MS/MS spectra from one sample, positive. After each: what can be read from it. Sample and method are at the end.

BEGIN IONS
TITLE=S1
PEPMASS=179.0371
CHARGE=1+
58.999 47
61.013 208
70.995 215 C3H3S+
71.015 59
72.003 282
73.011 354 C3H5S+
74.012 38
87.027 90 C4H7S+
89.006 999 C3H5OS+
90.013 731
91.020 58
92.010 50
98.017 32
133.032 137 C5H9O2S+
161.028 52
179.037 40 C6H11O4S+ (precursor)
END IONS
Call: Ion C6H11O4S+, likely [M+H]+ of C6H10O4S; structure open. Estimated probability 0.94. It comes off at 0.4 min.
Structure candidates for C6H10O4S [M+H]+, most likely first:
17% CC=C[S+]([O-])CC(O)C(=O)O (in silico)
83% none of these

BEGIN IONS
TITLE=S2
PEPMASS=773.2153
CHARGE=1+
145.048 31
287.055 999 C15H11O6+
288.059 167
289.058 26
449.109 634 C21H21O11+
450.111 178
611.163 190
612.165 61
END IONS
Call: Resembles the [M]+ spectrum of Cyanidin-3-O-sambubioside-5-O-glucoside (OCC1OC(Oc2cc(O)cc3[o+]c(-c4ccc(O)c(O)c4)c(OC4OC(CO)C(O)C(O)C4OC4OCC(O)C(O)C4O)cc23)C(O)C(O)C1O, m/z 743.2029); the precursor differs by +CH2O. Ion formula C33H41O21+. The scaffold is a hypothesis. It comes off at 2.9 min.

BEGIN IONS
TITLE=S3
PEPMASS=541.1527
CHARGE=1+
145.049 22
185.043 25
219.017 38
237.029 56
329.082 23
347.094 999 C12H20NaO10+
348.098 155
349.100 24
363.059 69
381.070 63
541.152 157 C22H30NaO14+ (precursor)
END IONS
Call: Ion C22H30NaO14+, likely [M+Na]+ of C22H30O14; structure open. Estimated probability 0.96. It comes off at 3.0 min.

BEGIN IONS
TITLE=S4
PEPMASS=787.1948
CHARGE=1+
85.027 60 C4H5O2+
145.049 37
287.055 999 C15H11O6+
288.059 157
404.092 60
463.088 537 C21H19O12+
464.093 119
465.092 46
END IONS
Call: Ion C33H39O22+, likely [M+H]+ of C33H38O22; structure open. Class: Flavonoids. Estimated probability 0.98. It comes off at 3.3 min.
Structure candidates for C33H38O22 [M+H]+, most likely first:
22% Kaempferol 3-sophoroside 7-glucuronide, O=C(O)C1OC(Oc2cc(O)c3c(=O)c(OC4OC(CO)C(O)C(O)C4OC4OC(CO)C(O)C(O)C4O)c(-c4ccc(O)cc4)oc3c2)C(O)C(O)C1O
78% none of these

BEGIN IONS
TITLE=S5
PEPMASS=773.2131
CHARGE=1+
85.028 20
127.040 31
145.049 71 C6H9O4+
287.055 999 C15H11O6+
288.058 157
449.108 574 C21H21O11+
450.112 134
451.115 29
END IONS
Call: Ion formula C33H41O21+; adduct and structure open. Class: Flavonoids. Estimated probability 1.00. It comes off at 3.3 min.

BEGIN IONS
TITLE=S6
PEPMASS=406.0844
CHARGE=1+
98.976 58
116.987 31
134.999 34
158.996 85
177.005 74
195.015 26
201.007 65
203.023 50
219.018 62
237.031 116 C8H8F3N2OS+
261.029 26
287.054 999 C16H12FO2S+
288.057 149
289.056 35
321.049 38
325.058 102 C18H8F3N2O+
361.024 72 C17H8F3N2O2S+
379.039 63
END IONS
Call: The ion is best explained as C19H15F3N3O2S+. It comes off at 3.3 min.

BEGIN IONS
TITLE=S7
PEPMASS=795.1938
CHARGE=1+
85.028 28 C4H5O2+
127.037 27 C4H8NaO3+
145.049 64 C6H9O4+
158.993 28 C5H3O6+
177.008 26
185.013 17
203.023 37
219.016 44
245.033 68
287.054 130 C15H11O6+
288.058 21
325.058 115
345.054 23
347.095 188
348.097 24
363.059 99
364.069 25
406.082 69
449.104 88
450.113 41
471.090 17 C21H20NaO11+
523.082 26 C24H20NaO12+
524.083 15
633.140 103 C27H30NaO16+
634.149 34
635.128 21
793.148 24
795.196 999 C33H40NaO21+ (precursor)
END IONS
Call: Ion C33H40NaO21+, likely [M+Na]+ of C33H40O21; structure open. Class: Flavonoids. Estimated probability 0.93. It comes off at 3.3 min.

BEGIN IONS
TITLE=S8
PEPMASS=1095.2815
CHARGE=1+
147.044 570 C9H7O2+
148.047 53
165.055 30
287.055 464 C15H11O6+
288.059 76
309.097 200 C15H17O7+
310.098 24
463.087 999 C21H19O12+
464.091 227
465.092 46
END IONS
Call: Ion formula C48H55O29+; adduct and structure open. Class: Flavonoids. Estimated probability 0.97. It comes off at 3.6 min.

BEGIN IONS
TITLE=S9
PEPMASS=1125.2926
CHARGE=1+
145.028 20
177.054 598 C10H9O3+
178.056 69
195.064 46 C10H11O4+
287.055 447 C15H11O6+
288.058 82
339.108 188 C16H19O8+
463.087 999 C21H19O12+
464.092 198
465.093 65
END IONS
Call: Ion formula C49H57O30+; adduct and structure open. Class: Flavonoids. Estimated probability 0.94. It comes off at 3.6 min.

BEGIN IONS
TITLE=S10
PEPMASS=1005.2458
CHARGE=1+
145.028 50 C9H5O2+
177.054 999 C10H9O3+
178.058 77
195.066 51 C10H11O4+
287.055 536 C15H11O6+
288.058 99
321.098 32
381.118 140 C18H21O9+
382.122 31
463.088 770 C21H19O12+
464.090 161
465.093 43
END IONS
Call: Ion formula C45H49O26+; adduct and structure open. Class: Flavonoids. Estimated probability 0.92. It comes off at 4.5 min.

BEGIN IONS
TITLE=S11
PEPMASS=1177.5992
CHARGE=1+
85.029 129 C4H5O2+
111.044 108 C6H7O2+
115.076 97 C6H11O2+
129.054 532 C6H9O3+
145.049 70 C6H9O4+
147.065 656 C6H11O4+
163.060 82 C6H11O5+
167.107 215 C10H15O2+
239.091 349 C12H15O5+
253.195 680 C19H25+
254.198 132
257.102 254 C12H17O6+
271.205 510 C19H27O+
272.208 91
273.096 72 C12H17O7+
275.112 219 C12H19O7+
293.123 513 C12H21O8+
309.118 116 C12H21O9+
397.310 262 C27H41O2+
415.321 850 C27H43O3+
416.324 236
577.374 234
578.378 75
723.432 142
869.490 75
1015.547 260 C51H83O20+
1016.552 126
1177.600 999 C57H93O25+ (precursor)
END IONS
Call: Ion formula C57H93O25+; adduct and structure open. Class: Steroids and steroid derivatives. Estimated probability 0.99. It comes off at 4.6 min.
Structure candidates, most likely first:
30% CC1=C(CCC(C)COC2OC(CO)C(O)C(O)C2O)OC2CC3C4CC=C5CC(OC6OC(CO)C(OC7OC(C)C(OC8OC(C)C(O)C(O)C8O)C(O)C7O)C(O)C6OC6OC(C)C(O)C(O)C6O)CCC5(C)C4CCC3(C)C12 as [M+H]+
16% CC1CCC2(OC1)OC1CC3C4CC=C5CC(OC6OC(CO)C(OC7OC(C)C(OC8OC(C)C(O)C(O)C8OC8OC(CO)C(O)C(O)C8O)C(O)C7O)C(O)C6OC6OC(C)C(O)C(O)C6O)CCC5(C)C4CCC3(C)C1C2C as [M+H]+
5% Dichotomin, CC(CCC1(O)OC2CC3C4CC=C5CC(OC6OC(CO)C(OC7OC(C)C(OC8OC(C)C(O)C(O)C8O)C(O)C7O)C(O)C6OC6OC(C)C(O)C(O)C6O)CCC5(C)C4CCC3(C)C2C1C)COC1OC(CO)C(O)C(O)C1O as [M+H-H2O]+
49% none of these

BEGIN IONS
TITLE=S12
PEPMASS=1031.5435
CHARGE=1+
85.030 182
115.076 199 C6H11O2+
129.054 663 C6H9O3+
145.049 195 C6H9O4+
147.065 729 C6H11O4+
167.106 263 C10H15O2+
239.091 127 C12H15O5+
253.195 999 C19H25+
254.199 256
257.101 134 C12H17O6+
271.205 642 C19H27O+
272.209 162
273.095 127 C12H17O7+
275.113 105 C12H19O7+
283.243 147 C21H31+
293.121 150
309.118 136 C12H21O9+
379.298 94 C27H39O+
397.311 287 C27H41O2+
398.313 93
415.321 538 C27H43O3+
416.325 200
725.377 326
726.384 172
869.491 904 C45H73O16+
870.493 466 C45H74O16+•
871.501 118 C45H75O16+
1031.542 834 C51H83O21+ (precursor)
END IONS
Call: Ion formula C51H83O21+; adduct and structure open. Class: Steroids and steroid derivatives. Estimated probability 1.00. It comes off at 4.7 min.

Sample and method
Source given for the study: food metagenome
MS platform: maXis
Preparation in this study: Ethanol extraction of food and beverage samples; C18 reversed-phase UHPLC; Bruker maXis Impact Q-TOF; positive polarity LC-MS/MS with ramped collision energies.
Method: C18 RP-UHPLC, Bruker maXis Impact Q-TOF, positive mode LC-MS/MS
Extract: ethanol
Material: food and beverage
Data set: Global Foodomics dataset 3500
Tags: food
Accession: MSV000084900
